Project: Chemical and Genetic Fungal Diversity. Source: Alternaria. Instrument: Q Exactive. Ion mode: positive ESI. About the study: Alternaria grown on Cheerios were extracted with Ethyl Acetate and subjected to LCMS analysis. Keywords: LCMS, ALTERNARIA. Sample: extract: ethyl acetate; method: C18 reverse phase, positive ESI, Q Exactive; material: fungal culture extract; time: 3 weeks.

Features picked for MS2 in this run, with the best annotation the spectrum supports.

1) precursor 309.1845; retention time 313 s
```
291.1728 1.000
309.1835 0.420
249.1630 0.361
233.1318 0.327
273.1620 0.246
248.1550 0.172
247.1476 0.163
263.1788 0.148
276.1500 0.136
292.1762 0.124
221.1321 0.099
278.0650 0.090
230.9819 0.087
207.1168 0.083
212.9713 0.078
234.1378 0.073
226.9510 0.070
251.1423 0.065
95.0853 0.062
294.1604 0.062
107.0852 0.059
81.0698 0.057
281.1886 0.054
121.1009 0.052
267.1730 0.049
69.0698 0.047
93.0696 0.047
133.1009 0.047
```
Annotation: Ion formula C21H25O2+; adduct and structure open. Estimated probability 1.00.
Peak assignments: 309.1835 = C21H25O2+ precursor; 291.1728 = C21H23O+ (H2O lost); 281.1886 = C20H25O+ (CO lost); 276.1500 = C20H20O+•; 267.1730 = C19H23O+ (C2H2O lost); 263.1788 = C20H23+ (CH2O2 lost); 251.1423 = C18H19O+ (C3H6O lost); 249.1630 = C19H21+ (C2H4O2 lost); 248.1550 = C19H20+•; 247.1476 = C19H19+ (C2H6O2 lost); 233.1318 = C18H17+ (C3H8O2 lost); 221.1321 = C17H17+ (C4H8O2 lost); 207.1168 = C16H15+ (C5H10O2 lost); 133.1009 = C10H13+ (C11H12O2 lost); 107.0852 = C8H11+; 95.0853 = C7H11+; 93.0696 = C7H9+; 81.0698 = C6H9+; 69.0698 = C5H9+

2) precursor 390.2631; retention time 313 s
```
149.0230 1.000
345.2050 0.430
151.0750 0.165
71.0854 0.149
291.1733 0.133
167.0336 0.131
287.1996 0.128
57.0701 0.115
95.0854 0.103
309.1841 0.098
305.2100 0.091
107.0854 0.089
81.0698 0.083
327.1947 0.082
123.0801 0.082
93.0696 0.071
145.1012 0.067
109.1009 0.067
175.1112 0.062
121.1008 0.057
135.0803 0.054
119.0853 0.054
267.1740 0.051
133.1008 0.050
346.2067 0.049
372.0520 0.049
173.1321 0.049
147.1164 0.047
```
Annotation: Ion formula C23H36NO4+; adduct and structure open. Estimated probability 0.97.
Peak assignments: 345.2050 = C21H29O4+ (C2H7N lost); 327.1947 = C21H27O3+ (C2H9NO lost); 309.1841 = C21H25O2+ (C2H11NO2 lost); 305.2100 = C19H29O3+ (C4H7NO lost); 291.1733 = C21H23O+ (C2H13NO3 lost); 287.1996 = C19H27O2+ (C4H9NO2 lost); 175.1112 = C12H15O+; 173.1321 = C13H17+; 167.0336 = C8H7O4+; 151.0750 = C9H11O2+; 149.0230 = C8H5O3+; 147.1164 = C11H15+; 145.1012 = C11H13+; 135.0803 = C9H11O+; 133.1008 = C10H13+; 123.0801 = C8H11O+; 119.0853 = C9H11+; 109.1009 = C8H13+; 107.0854 = C8H11+; 95.0854 = C7H11+; 93.0696 = C7H9+; 81.0698 = C6H9+; 71.0854 = C5H11+; 57.0701 = C4H9+

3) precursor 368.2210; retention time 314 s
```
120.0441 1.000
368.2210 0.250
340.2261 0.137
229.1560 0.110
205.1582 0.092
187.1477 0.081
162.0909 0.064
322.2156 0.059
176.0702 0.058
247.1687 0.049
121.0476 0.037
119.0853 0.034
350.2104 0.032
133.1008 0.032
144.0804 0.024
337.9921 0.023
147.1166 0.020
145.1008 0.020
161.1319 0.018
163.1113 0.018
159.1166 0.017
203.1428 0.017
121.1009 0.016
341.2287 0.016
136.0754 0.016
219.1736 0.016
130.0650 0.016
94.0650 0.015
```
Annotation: Ion formula C23H30NO3+; adduct and structure open. Estimated probability 0.98.
Peak assignments: 368.2210 = C23H30NO3+ precursor; 340.2261 = C22H30NO2+ (CO lost); 322.2156 = C22H28NO+ (CH2O2 lost); 247.1687 = C16H23O2+ (C7H7NO lost); 205.1582 = C14H21O+ (C9H9NO2 lost); 187.1477 = C14H19+ (C9H11NO3 lost); 176.0702 = C10H10NO2+ (C13H20O lost); 162.0909 = C10H12NO+; 120.0441 = C7H6NO+

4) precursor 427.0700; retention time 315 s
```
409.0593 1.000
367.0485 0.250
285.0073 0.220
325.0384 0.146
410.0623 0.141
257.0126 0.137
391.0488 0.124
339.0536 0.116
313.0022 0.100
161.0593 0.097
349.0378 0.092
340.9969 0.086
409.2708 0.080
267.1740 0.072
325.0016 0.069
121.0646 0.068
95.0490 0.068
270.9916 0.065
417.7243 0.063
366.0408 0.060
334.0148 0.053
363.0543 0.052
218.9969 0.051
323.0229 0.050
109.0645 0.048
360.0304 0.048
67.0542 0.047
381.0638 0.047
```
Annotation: C20H21Cl2O6+; most likely C20H20Cl2O6 as [M+H]+. No structure assigned. Estimated probability 0.90.
Peak assignments: 409.0593 = C20H19Cl2O5+ (H2O lost); 391.0488 = C20H17Cl2O4+ (2 H2O lost); 381.0638 = C19H19Cl2O4+ (CH2O2 lost); 367.0485 = C18H17Cl2O4+ (C2H4O2 lost); 363.0543 = C19H17Cl2O3+ (CH2O2 + H2O lost); 349.0378 = C18H15Cl2O3+ (C2H6O3 lost); 340.9969 = C15H11Cl2O5+ (C5H10O lost); 339.0536 = C17H17Cl2O3+ (C3H4O3 lost); 325.0384 = C16H15Cl2O3+ (C4H6O3 lost); 325.0016 = C15H11Cl2O4+ (C5H10O2 lost); 323.0229 = C16H13Cl2O3+ (C4H8O3 lost); 313.0022 = C14H11Cl2O4+ (C6H10O2 lost); 285.0073 = C13H11Cl2O3+ (C7H10O3 lost); 270.9916 = C12H9Cl2O3+ (C8H12O3 lost); 257.0126 = C12H11Cl2O2+ (C8H10O4 lost); 218.9969 = C9H9Cl2O2+; 161.0593 = C10H9O2+; 121.0646 = C8H9O+; 109.0645 = C7H9O+; 95.0490 = C6H7O+; 67.0542 = C5H7+

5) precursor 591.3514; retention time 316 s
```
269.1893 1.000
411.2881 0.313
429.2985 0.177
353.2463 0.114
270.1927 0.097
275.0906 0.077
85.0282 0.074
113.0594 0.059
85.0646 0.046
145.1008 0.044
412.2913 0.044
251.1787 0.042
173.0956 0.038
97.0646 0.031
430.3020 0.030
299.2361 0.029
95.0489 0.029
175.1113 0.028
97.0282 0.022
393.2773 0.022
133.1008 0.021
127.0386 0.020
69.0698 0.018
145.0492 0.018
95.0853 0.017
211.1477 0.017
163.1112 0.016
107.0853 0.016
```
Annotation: C33H51O9+; most likely C33H50O9 as [M+H]+. No structure assigned. Estimated probability 0.97.
Peak assignments: 429.2985 = C27H41O4+ (C6H10O5 lost); 411.2881 = C27H39O3+ (C6H12O6 lost); 353.2463 = C24H33O2+; 275.0906 = C15H15O5+; 269.1893 = C19H25O+; 251.1787 = C19H23+; 145.1008 = C11H13+; 113.0594 = C6H9O2+; 85.0646 = C5H9O+; 85.0282 = C4H5O2+

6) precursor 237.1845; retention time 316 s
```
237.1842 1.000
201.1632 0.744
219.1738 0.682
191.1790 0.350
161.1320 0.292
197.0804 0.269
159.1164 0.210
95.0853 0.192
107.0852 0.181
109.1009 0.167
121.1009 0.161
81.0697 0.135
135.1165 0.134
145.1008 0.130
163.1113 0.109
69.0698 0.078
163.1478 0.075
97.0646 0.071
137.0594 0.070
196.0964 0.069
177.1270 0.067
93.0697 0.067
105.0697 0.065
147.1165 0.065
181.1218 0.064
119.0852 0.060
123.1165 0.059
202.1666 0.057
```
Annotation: Ion formula C15H25O2+; adduct and structure open. Estimated probability 1.00.
Peak assignments: 237.1842 = C15H25O2+ precursor; 219.1738 = C15H23O+ (H2O lost); 201.1632 = C15H21+ (2 H2O lost); 191.1790 = C14H23+ (CH2O2 lost); 181.1218 = C11H17O2+ (C4H8 lost); 177.1270 = C12H17O+ (C3H8O lost); 163.1478 = C12H19+ (C3H6O2 lost); 163.1113 = C11H15O+ (C4H10O lost); 161.1320 = C12H17+ (C3H8O2 lost); 159.1164 = C12H15+ (C3H10O2 lost); 147.1165 = C11H15+ (C4H10O2 lost); 137.0594 = C8H9O2+ (C7H16 lost); 135.1165 = C10H15+ (C5H10O2 lost); 123.1165 = C9H15+ (C6H10O2 lost); 119.0852 = C9H11+ (C6H14O2 lost); 109.1009 = C8H13+ (C7H12O2 lost); 107.0852 = C8H11+ (C7H14O2 lost); 105.0697 = C8H9+ (C7H16O2 lost); 97.0646 = C6H9O+ (C9H16O lost); 95.0853 = C7H11+ (C8H14O2 lost); 93.0697 = C7H9+ (C8H16O2 lost); 81.0697 = C6H9+ (C9H16O2 lost); 69.0698 = C5H9+ (C10H16O2 lost)

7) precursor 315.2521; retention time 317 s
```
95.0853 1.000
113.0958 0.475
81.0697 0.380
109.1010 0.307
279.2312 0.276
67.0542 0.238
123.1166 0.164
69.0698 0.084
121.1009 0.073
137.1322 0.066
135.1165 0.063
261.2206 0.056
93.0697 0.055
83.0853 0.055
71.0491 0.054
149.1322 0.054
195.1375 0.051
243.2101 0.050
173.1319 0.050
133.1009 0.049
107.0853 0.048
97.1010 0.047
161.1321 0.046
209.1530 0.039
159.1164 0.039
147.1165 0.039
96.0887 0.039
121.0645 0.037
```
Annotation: C18H35O4+; most likely C18H34O4 as [M+H]+. No structure assigned. Estimated probability 0.87.
Peak assignments: 279.2312 = C18H31O2+ (2 H2O lost); 261.2206 = C18H29O+ (3 H2O lost); 243.2101 = C18H27+ (H8O4 lost); 173.1319 = C13H17+ (C5H18O4 lost); 161.1321 = C12H17+ (C6H18O4 lost); 149.1322 = C11H17+ (C7H18O4 lost); 137.1322 = C10H17+ (C8H18O4 lost); 135.1165 = C10H15+ (C8H20O4 lost); 133.1009 = C10H13+ (C8H22O4 lost); 123.1166 = C9H15+ (C9H20O4 lost); 113.0958 = C7H13O+; 109.1010 = C8H13+; 107.0853 = C8H11+; 97.1010 = C7H13+; 95.0853 = C7H11+; 93.0697 = C7H9+; 83.0853 = C6H11+; 81.0697 = C6H9+; 71.0491 = C4H7O+; 69.0698 = C5H9+; 67.0542 = C5H7+

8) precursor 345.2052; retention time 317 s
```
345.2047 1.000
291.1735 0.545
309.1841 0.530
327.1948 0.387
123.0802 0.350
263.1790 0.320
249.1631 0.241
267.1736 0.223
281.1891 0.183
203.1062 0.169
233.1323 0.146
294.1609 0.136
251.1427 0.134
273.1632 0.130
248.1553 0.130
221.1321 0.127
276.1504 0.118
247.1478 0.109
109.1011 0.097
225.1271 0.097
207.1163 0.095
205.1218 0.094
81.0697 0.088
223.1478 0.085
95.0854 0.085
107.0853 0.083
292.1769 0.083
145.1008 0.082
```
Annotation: Ion formula C21H29O4+; adduct and structure open. Estimated probability 1.00.
Peak assignments: 345.2047 = C21H29O4+ precursor; 327.1948 = C21H27O3+ (H2O lost); 309.1841 = C21H25O2+ (2 H2O lost); 294.1609 = C20H22O2+•; 291.1735 = C21H23O+ (3 H2O lost); 281.1891 = C20H25O+ (CH2O2 + H2O lost); 276.1504 = C20H20O+•; 273.1632 = C21H21+ (H8O4 lost); 267.1736 = C19H23O+ (C2H6O3 lost); 263.1790 = C20H23+ (CH6O4 lost); 251.1427 = C18H19O+ (C3H10O3 lost); 249.1631 = C19H21+ (C2H8O4 lost); 248.1553 = C19H20+•; 247.1478 = C19H19+ (C2H10O4 lost); 233.1323 = C18H17+ (C3H12O4 lost); 225.1271 = C16H17O+ (C5H12O3 lost); 223.1478 = C17H19+ (C4H10O4 lost); 205.1218 = C13H17O2+ (C8H12O2 lost); 203.1062 = C13H15O2+ (C8H14O2 lost); 145.1008 = C11H13+; 123.0802 = C8H11O+; 109.1011 = C8H13+; 107.0853 = C8H11+; 95.0854 = C7H11+; 81.0697 = C6H9+

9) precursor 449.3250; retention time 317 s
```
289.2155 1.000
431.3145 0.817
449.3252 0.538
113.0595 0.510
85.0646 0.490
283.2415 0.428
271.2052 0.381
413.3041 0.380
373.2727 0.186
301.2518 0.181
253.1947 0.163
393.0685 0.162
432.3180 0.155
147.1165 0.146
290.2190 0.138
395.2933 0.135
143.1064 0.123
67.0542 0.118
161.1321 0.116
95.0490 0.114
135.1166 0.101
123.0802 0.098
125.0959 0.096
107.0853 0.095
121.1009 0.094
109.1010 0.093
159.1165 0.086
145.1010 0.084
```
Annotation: Ion formula C27H45O5+; adduct and structure open. Estimated probability 1.00.
Peak assignments: 449.3252 = C27H45O5+ precursor; 431.3145 = C27H43O4+ (H2O lost); 413.3041 = C27H41O3+ (2 H2O lost); 395.2933 = C27H39O2+ (3 H2O lost); 373.2727 = C24H37O3+ (C3H8O2 lost); 301.2518 = C21H33O+ (C6H12O4 lost); 289.2155 = C19H29O2+ (C8H16O3 lost); 283.2415 = C21H31+ (C6H14O5 lost); 271.2052 = C19H27O+ (C8H18O4 lost); 161.1321 = C12H17+; 159.1165 = C12H15+; 147.1165 = C11H15+; 145.1010 = C11H13+; 143.1064 = C8H15O2+; 135.1166 = C10H15+; 125.0959 = C8H13O+; 123.0802 = C8H11O+; 113.0595 = C6H9O2+; 109.1010 = C8H13+; 107.0853 = C8H11+; 95.0490 = C6H7O+; 85.0646 = C5H9O+; 67.0542 = C5H7+

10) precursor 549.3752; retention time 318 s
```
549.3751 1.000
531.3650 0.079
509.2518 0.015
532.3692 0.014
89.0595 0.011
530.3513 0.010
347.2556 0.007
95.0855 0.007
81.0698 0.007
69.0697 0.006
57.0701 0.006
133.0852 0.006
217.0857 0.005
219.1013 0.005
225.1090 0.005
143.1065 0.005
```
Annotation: C30H54NaO7+; most likely C30H54O7 as [M+Na]+. No structure assigned. Estimated probability 0.92.
Peak assignments: 549.3751 = C30H54NaO7+ precursor; 531.3650 = C30H52NaO6+ (H2O lost); 347.2556 = C20H36NaO3+; 225.1090 = C10H18NaO4+; 219.1013 = C13H15O3+; 217.0857 = C13H13O3+; 143.1065 = C8H15O2+; 95.0855 = C7H11+; 81.0698 = C6H9+; 69.0697 = C5H9+; 57.0701 = C4H9+
Candidates for C30H54O7 [M+Na]+, with the chance of each: CC(=CCCC=C(C)CC(O)C(O)C1(C)CCC(C(C)(C)O)O1)CCC(O)C1(C)CCC(C(C)(C)O)O1 (in silico), p=0.04; CC(C)C(CCC(C)C1CC(O)C2C1(C)CCC1C2(O)CC(O)C2(O)CC(O)CCC12C)C(O)C(C)O, p=0.04; CC(=CCCC(C)(O)C(O)CCC(C)=CCCC=C(C)CC(O)C(O)C(C)(O)CCC=C(C)CO)CO (in silico), p=0.03; not listed, p=0.89

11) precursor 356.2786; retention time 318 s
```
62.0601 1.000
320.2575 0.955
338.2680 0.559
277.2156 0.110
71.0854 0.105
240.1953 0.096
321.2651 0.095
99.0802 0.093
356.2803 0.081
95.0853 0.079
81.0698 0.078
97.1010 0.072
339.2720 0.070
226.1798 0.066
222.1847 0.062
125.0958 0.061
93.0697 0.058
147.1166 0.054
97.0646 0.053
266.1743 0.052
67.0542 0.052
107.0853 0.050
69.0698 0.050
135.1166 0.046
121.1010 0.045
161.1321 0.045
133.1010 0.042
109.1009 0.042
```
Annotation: C20H38NO4+; most likely C20H37NO4 as [M+H]+. No structure assigned. Class: Organonitrogen compounds. Estimated probability 0.87.
Peak assignments: 356.2803 = C20H38NO4+ precursor; 338.2680 = C20H36NO3+ (H2O lost); 320.2575 = C20H34NO2+ (2 H2O lost); 277.2156 = C18H29O2+ (C2H9NO2 lost); 240.1953 = C14H26NO2+ (C6H12O2 lost); 226.1798 = C13H24NO2+ (C7H14O2 lost); 222.1847 = C14H24NO+ (C6H14O3 lost); 161.1321 = C12H17+ (C8H21NO4 lost); 147.1166 = C11H15+; 135.1166 = C10H15+; 133.1010 = C10H13+; 125.0958 = C8H13O+; 109.1009 = C8H13+; 107.0853 = C8H11+; 99.0802 = C6H11O+; 97.1010 = C7H13+; 97.0646 = C6H9O+; 95.0853 = C7H11+; 93.0697 = C7H9+; 81.0698 = C6H9+; 71.0854 = C5H11+; 69.0698 = C5H9+; 67.0542 = C5H7+; 62.0601 = C2H8NO+

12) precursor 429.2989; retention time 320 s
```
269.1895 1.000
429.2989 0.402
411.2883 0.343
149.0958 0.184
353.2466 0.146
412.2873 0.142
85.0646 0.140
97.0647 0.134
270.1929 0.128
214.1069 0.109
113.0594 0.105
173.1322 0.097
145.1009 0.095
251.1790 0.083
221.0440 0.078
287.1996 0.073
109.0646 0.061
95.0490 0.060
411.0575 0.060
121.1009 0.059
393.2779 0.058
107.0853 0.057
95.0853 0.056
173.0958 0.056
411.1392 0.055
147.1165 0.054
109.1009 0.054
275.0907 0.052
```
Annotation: Ion formula C27H41O4+; adduct and structure open. Estimated probability 1.00.
Peak assignments: 429.2989 = C27H41O4+ precursor; 411.2883 = C27H39O3+ (H2O lost); 393.2779 = C27H37O2+ (2 H2O lost); 353.2466 = C24H33O2+ (C3H8O2 lost); 287.1996 = C19H27O2+ (C8H14O2 lost); 269.1895 = C19H25O+ (C8H16O3 lost); 251.1790 = C19H23+ (C8H18O4 lost); 173.1322 = C13H17+; 173.0958 = C12H13O+; 149.0958 = C10H13O+; 147.1165 = C11H15+; 145.1009 = C11H13+; 113.0594 = C6H9O2+; 109.1009 = C8H13+; 109.0646 = C7H9O+; 107.0853 = C8H11+; 97.0647 = C6H9O+; 95.0853 = C7H11+; 95.0490 = C6H7O+; 85.0646 = C5H9O+

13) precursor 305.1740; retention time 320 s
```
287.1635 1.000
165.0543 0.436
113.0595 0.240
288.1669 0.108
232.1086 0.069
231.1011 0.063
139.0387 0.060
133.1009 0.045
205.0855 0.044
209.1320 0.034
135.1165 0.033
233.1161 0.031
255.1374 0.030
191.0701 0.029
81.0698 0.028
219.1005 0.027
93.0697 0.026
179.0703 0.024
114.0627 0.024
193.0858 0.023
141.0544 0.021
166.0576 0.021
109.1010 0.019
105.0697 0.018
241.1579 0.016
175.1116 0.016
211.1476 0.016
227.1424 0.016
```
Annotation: Ion formula C18H25O4+; adduct and structure open. Estimated probability 1.00.
Peak assignments: 287.1635 = C18H23O3+ (H2O lost); 231.1011 = C14H15O3+ (C4H10O lost); 205.0855 = C12H13O3+ (C6H12O lost); 165.0543 = C9H9O3+ (C9H16O lost); 139.0387 = C7H7O3+ (C11H18O lost); 133.1009 = C10H13+ (C8H12O4 lost); 113.0595 = C6H9O2+ (C12H16O2 lost)

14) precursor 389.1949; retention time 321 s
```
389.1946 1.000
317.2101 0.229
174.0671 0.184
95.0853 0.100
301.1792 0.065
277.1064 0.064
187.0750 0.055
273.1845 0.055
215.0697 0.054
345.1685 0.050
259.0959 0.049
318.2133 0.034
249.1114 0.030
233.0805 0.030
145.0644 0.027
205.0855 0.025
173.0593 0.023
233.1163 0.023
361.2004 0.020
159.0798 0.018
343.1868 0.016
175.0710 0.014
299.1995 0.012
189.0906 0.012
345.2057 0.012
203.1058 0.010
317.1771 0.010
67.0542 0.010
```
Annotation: Ion formula C22H29O6+; adduct and structure open. Estimated probability 0.99.
Peak assignments: 389.1946 = C22H29O6+ precursor; 361.2004 = C21H29O5+ (CO lost); 345.2057 = C21H29O4+ (CO2 lost); 345.1685 = C20H25O5+ (C2H4O lost); 317.2101 = C20H29O3+ (C2O3 lost); 301.1792 = C19H25O3+ (C3H4O3 lost); 299.1995 = C20H27O2+ (C2H2O4 lost); 277.1064 = C15H17O5+ (C7H12O lost); 273.1845 = C18H25O2+ (C4H4O4 lost); 259.0959 = C15H15O4+ (C7H14O2 lost); 249.1114 = C14H17O4+ (C8H12O2 lost); 233.1163 = C14H17O3+ (C8H12O3 lost); 233.0805 = C13H13O4+ (C9H16O2 lost); 215.0697 = C13H11O3+ (C9H18O3 lost); 205.0855 = C12H13O3+ (C10H16O3 lost); 203.1058 = C13H15O2+ (C9H14O4 lost); 189.0906 = C12H13O2+; 187.0750 = C12H11O2+; 174.0671 = C11H10O2+•; 173.0593 = C11H9O2+; 159.0798 = C11H11O+; 145.0644 = C10H9O+; 95.0853 = C7H11+; 67.0542 = C5H7+

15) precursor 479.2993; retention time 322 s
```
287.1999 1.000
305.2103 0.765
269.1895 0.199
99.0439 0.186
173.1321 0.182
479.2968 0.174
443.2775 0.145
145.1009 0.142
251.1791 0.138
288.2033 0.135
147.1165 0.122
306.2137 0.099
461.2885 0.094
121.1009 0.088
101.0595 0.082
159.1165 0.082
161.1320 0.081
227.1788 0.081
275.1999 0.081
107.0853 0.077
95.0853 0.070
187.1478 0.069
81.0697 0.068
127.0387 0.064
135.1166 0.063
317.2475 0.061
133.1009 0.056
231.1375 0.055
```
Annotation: Ion formula C27H43O7+; adduct and structure open. Estimated probability 1.00.
Peak assignments: 479.2968 = C27H43O7+ precursor; 461.2885 = C27H41O6+ (H2O lost); 443.2775 = C27H39O5+ (2 H2O lost); 317.2475 = C21H33O2+ (C6H10O5 lost); 305.2103 = C19H29O3+ (C8H14O4 lost); 287.1999 = C19H27O2+ (C8H16O5 lost); 275.1999 = C18H27O2+; 269.1895 = C19H25O+; 251.1791 = C19H23+; 231.1375 = C15H19O2+; 227.1788 = C17H23+; 187.1478 = C14H19+; 173.1321 = C13H17+; 161.1320 = C12H17+; 159.1165 = C12H15+; 147.1165 = C11H15+; 145.1009 = C11H13+; 135.1166 = C10H15+; 133.1009 = C10H13+; 127.0387 = C6H7O3+; 107.0853 = C8H11+; 101.0595 = C5H9O2+; 99.0439 = C5H7O2+; 95.0853 = C7H11+; 81.0697 = C6H9+

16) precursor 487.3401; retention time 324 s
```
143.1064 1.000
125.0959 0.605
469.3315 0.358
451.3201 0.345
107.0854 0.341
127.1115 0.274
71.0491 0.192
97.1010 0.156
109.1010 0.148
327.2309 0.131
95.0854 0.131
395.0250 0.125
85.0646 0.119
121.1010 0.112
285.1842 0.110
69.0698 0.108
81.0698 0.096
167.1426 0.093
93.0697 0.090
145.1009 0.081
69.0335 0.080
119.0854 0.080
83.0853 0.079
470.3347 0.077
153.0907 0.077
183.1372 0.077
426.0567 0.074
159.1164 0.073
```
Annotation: C30H47O5+; most likely C30H46O5 as [M+H]+. No structure assigned. Estimated probability 0.82.
Peak assignments: 469.3315 = C30H45O4+ (H2O lost); 451.3201 = C30H43O3+ (2 H2O lost); 327.2309 = C22H31O2+ (C8H16O3 lost); 285.1842 = C19H25O2+; 183.1372 = C11H19O2+; 167.1426 = C11H19O+; 159.1164 = C12H15+; 153.0907 = C9H13O2+; 145.1009 = C11H13+; 143.1064 = C8H15O2+; 127.1115 = C8H15O+; 125.0959 = C8H13O+; 119.0854 = C9H11+; 109.1010 = C8H13+; 107.0854 = C8H11+; 97.1010 = C7H13+; 95.0854 = C7H11+; 93.0697 = C7H9+; 85.0646 = C5H9O+; 83.0853 = C6H11+; 81.0698 = C6H9+; 71.0491 = C4H7O+; 69.0698 = C5H9+; 69.0335 = C4H5O+

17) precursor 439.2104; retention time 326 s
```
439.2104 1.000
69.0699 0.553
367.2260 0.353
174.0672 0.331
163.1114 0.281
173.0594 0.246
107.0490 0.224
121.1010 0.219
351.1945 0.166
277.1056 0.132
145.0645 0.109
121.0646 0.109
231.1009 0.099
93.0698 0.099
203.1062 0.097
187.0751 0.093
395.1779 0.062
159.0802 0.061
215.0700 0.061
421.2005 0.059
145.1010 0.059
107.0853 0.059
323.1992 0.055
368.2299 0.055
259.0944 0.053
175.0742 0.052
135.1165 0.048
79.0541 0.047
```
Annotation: Ion formula C26H31O6+; adduct and structure open. Estimated probability 0.97.
Peak assignments: 439.2104 = C26H31O6+ precursor; 421.2005 = C26H29O5+ (H2O lost); 367.2260 = C24H31O3+ (C2O3 lost); 351.1945 = C23H27O3+ (C3H4O3 lost); 323.1992 = C22H27O2+ (C4H4O4 lost); 277.1056 = C15H17O5+ (C11H14O lost); 231.1009 = C14H15O3+; 215.0700 = C13H11O3+; 203.1062 = C13H15O2+; 187.0751 = C12H11O2+; 175.0742 = C11H11O2+; 174.0672 = C11H10O2+•; 173.0594 = C11H9O2+; 163.1114 = C11H15O+; 159.0802 = C11H11O+; 145.1010 = C11H13+; 145.0645 = C10H9O+; 135.1165 = C10H15+; 121.0646 = C8H9O+; 107.0853 = C8H11+; 107.0490 = C7H7O+; 93.0698 = C7H9+; 79.0541 = C6H7+; 69.0699 = C5H9+

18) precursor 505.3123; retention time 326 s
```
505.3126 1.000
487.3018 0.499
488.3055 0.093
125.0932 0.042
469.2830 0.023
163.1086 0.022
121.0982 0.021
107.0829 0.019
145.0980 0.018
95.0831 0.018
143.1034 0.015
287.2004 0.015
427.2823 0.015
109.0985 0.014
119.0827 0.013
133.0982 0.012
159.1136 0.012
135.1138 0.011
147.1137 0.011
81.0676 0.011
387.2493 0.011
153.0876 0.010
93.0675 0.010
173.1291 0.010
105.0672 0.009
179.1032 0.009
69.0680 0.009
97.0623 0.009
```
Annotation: C27H46NaO7+; most likely C27H46O7 as [M+Na]+. No structure assigned. Estimated probability 0.96.
Peak assignments: 505.3126 = C27H46NaO7+ precursor; 487.3018 = C27H44NaO6+ (H2O lost); 163.1086 = C9H16NaO+; 125.0932 = C6H14NaO+

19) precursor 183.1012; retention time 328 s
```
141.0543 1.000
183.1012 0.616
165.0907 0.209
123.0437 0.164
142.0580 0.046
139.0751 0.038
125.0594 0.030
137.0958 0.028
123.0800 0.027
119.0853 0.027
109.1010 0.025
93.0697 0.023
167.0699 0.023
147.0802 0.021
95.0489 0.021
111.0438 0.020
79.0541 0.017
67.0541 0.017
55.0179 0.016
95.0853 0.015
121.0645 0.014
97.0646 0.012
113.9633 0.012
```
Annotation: Level 3: related to the [M+H]+ ion of 2-Methyl-5-(prop-1-en-2-yl)cyclohex-3-enone, C=C(C)C1C=CC(C)C(=O)C1, with +O2 (+31.9898 Da). That gives C10H14O3 ([M+H]+). Reads as two more oxygens. The link is tentative.
Peak assignments: 183.1012 = C10H15O3+ precursor; 165.0907 = C10H13O2+ (H2O lost); 141.0543 = C7H9O3+ (C3H6 lost); 139.0751 = C8H11O2+ (C2H4O lost); 125.0594 = C7H9O2+ (C3H6O lost); 123.0800 = C8H11O+ (C2H4O2 lost); 123.0437 = C7H7O2+ (C3H8O lost); 109.1010 = C8H13+ (C2H2O3 lost); 95.0853 = C7H11+ (C3H4O3 lost); 95.0489 = C6H7O+ (C4H8O2 lost); 93.0697 = C7H9+ (C3H6O3 lost)

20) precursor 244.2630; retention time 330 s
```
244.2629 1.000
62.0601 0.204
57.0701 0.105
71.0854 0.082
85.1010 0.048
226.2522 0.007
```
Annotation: C15H34NO+; most likely C15H33NO as [M+H]+. No structure assigned. Estimated probability 0.99.
Peak assignments: 244.2629 = C15H34NO+ precursor; 85.1010 = C6H13+ (C9H21NO lost); 71.0854 = C5H11+ (C10H23NO lost); 62.0601 = C2H8NO+ (C13H26 lost); 57.0701 = C4H9+ (C11H25NO lost)
Candidates for C15H33NO [M+H]+, with the chance of each: 2-(tridecan-2-ylamino)ethanol, CCCCCCCCCCCC(C)NCCO, p=0.16; not listed, p=0.84

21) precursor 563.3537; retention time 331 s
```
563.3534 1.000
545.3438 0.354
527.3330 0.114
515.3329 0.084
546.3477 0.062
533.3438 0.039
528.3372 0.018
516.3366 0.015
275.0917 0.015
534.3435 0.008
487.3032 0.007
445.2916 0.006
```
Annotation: C30H52NaO8+; most likely C30H52O8 as [M+Na]+. No structure assigned. Estimated probability 0.97.
Peak assignments: 563.3534 = C30H52NaO8+ precursor; 545.3438 = C30H50NaO7+ (H2O lost); 533.3438 = C29H50NaO7+ (CH2O lost); 515.3329 = C29H48NaO6+ (CH4O2 lost); 275.0917 = C15H15O5+

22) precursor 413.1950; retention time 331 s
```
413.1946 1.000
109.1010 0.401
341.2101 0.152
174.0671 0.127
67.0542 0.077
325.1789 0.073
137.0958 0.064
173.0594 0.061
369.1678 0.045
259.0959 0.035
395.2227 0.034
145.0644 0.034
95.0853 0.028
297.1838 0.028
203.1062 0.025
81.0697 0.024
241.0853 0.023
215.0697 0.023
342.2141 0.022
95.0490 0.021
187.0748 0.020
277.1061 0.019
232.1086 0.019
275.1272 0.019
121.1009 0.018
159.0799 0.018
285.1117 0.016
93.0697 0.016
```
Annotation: Ion formula C24H29O6+; adduct and structure open. Estimated probability 0.94.
Peak assignments: 413.1946 = C24H29O6+ precursor; 369.1678 = C22H25O5+ (C2H4O lost); 341.2101 = C22H29O3+ (C2O3 lost); 325.1789 = C21H25O3+ (C3H4O3 lost); 297.1838 = C20H25O2+ (C4H4O4 lost); 285.1117 = C17H17O4+ (C7H12O2 lost); 277.1061 = C15H17O5+ (C9H12O lost); 275.1272 = C16H19O4+ (C8H10O2 lost); 259.0959 = C15H15O4+ (C9H14O2 lost); 241.0853 = C15H13O3+ (C9H16O3 lost); 215.0697 = C13H11O3+ (C11H18O3 lost); 203.1062 = C13H15O2+; 187.0748 = C12H11O2+; 174.0671 = C11H10O2+•; 173.0594 = C11H9O2+; 159.0799 = C11H11O+; 145.0644 = C10H9O+; 137.0958 = C9H13O+; 109.1010 = C8H13+; 95.0853 = C7H11+; 95.0490 = C6H7O+; 93.0697 = C7H9+; 81.0697 = C6H9+; 67.0542 = C5H7+
